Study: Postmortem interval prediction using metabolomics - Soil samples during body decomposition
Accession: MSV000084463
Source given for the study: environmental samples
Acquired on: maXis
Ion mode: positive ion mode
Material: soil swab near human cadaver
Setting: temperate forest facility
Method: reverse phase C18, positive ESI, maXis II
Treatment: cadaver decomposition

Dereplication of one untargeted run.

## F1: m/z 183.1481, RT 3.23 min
peakList = {80.074: 7, 95.089: 8, 100.076: 7, 101.071: 6, 153.061: 7, 153.146: 10, 155.909: 7, 156.138: (569, "C9H18NO+ (HCN lost)"), 157.142: 70, 159.964: 6, 165.089: 6, 165.136: 9, 183.148: (999, "precursor")}
ID: Likely formula C10H18N2O ([M+H]+, ion C10H19N2O+). Estimated probability 0.99.

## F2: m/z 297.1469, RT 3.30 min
peakList = {99.079: (56, "C6H11O+"), 195.081: (43, "C14H11O+"), 199.074: (119, "C13H11O2+ (C6H10O lost)"), 211.075: (114, "C14H11O2+ (C5H10O lost)"), 213.091: (65, "C14H13O2+ (C5H8O lost)"), 223.076: (181, "C15H11O2+ (C4H10O lost)"), 233.095: (39, "C17H13O+ (C2H8O2 lost)"), 237.090: (162, "C16H13O2+ (C3H8O lost)"), 238.092: 53, 251.106: (112, "C17H15O2+ (C2H6O lost)"), 261.121: 75, 279.139: (599, "C19H19O2+ (H2O lost)"), 280.140: 117, 297.149: (999, "precursor")}
ID: Ion formula C19H21O3+; adduct and structure open. Estimated probability 1.00.

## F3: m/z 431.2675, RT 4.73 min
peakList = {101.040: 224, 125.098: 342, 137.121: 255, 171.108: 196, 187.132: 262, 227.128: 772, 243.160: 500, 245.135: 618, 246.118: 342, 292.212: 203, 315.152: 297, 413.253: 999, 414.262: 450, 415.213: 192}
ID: No confident match or formula.

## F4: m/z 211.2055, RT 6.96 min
peakList = {81.071: (162, "C6H9+"), 85.102: (222, "C6H13+"), 95.085: (999, "C7H11+"), 99.076: 74, 105.009: 75, 105.032: 203, 109.100: (185, "C8H13+"), 111.116: (179, "C8H15+"), 113.110: 94, 123.117: (82, "C9H15+ (C5H12O lost)"), 124.125: 74, 125.095: (94, "C8H13O+ (C6H14 lost)"), 149.060: 374, 165.973: 100}
ID: Ion formula C14H27O+; adduct and structure open. Estimated probability 0.99.

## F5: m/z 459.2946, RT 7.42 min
peakList = {127.040: (185, "C6H7O3+"), 153.018: (121, "C7H5O4+"), 171.031: 92, 199.023: (999, "C8H7O6+"), 200.029: 201, 217.036: (673, "C8H9O7+"), 255.083: 92, 273.095: (752, "C12H17O7+"), 274.096: 209, 329.159: (656, "C16H25O7+"), 330.165: 230, 385.213: 318, 457.301: 105, 457.346: 257}
ID: Likely formula C24H42O8 ([M+H]+, ion C24H43O8+). Estimated probability 0.93.
Structure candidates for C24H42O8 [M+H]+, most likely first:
tetrabutyl butane-1,2,3,4-tetracarboxylate, CCCCOC(=O)CC(C(=O)OCCCC)C(CC(=O)OCCCC)C(=O)OCCCC, p=0.40
tetrakis(2-methylpropyl) butane-1,2,3,4-tetracarboxylate, CC(C)COC(=O)CC(C(=O)OCC(C)C)C(CC(=O)OCC(C)C)C(=O)OCC(C)C, p=0.10
tetrabutan-2-yl butane-1,2,3,4-tetracarboxylate, CCC(C)OC(=O)CC(C(=O)OC(C)CC)C(CC(=O)OC(C)CC)C(=O)OC(C)CC, p=0.04
tetrabutyl butane-1,2,2,4-tetracarboxylate, CCCCOC(=O)CCC(CC(=O)OCCCC)(C(=O)OCCCC)C(=O)OCCCC, p=0.04
something else, p=0.42

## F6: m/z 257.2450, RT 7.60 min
peakList = {85.101: (18, "C6H13+"), 89.060: 36, 101.057: 11, 103.075: (35, "C5H11O2+"), 111.080: (20, "C7H11O+"), 117.091: (14, "C6H13O2+"), 121.102: (10, "C9H13+"), 131.097: 10, 139.118: 10, 163.148: 11, 173.154: (14, "C10H21O2+ (C6H12 lost)"), 201.182: 23, 237.218: 19, 257.244: (999, "precursor")}
ID: Likely formula C16H32O2 ([M+H]+, ion C16H33O2+). Likely class: Fatty Acyls. Estimated probability 0.95.
Structure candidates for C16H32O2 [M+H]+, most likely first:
Palmitic acid, CCCCCCCCCCCCCCCC(=O)O, p=0.06
something else, p=0.94

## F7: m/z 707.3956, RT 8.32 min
peakList = {114.127: (109, "C7H16N+"), 115.057: (101, "C6H8FO+"), 117.090: 318, 175.111: 98, 175.133: (479, "C7H16FN4+"), 231.162: 105, 233.182: 182, 291.222: 122, 349.255: 219, 365.102: 100, 367.261: 140, 425.320: 98, 541.387: 113, 707.393: (999, "precursor")}
ID: Ion C41H49F2N8O+; neutral C41H48F2N8O, RDBE 21; structure open.
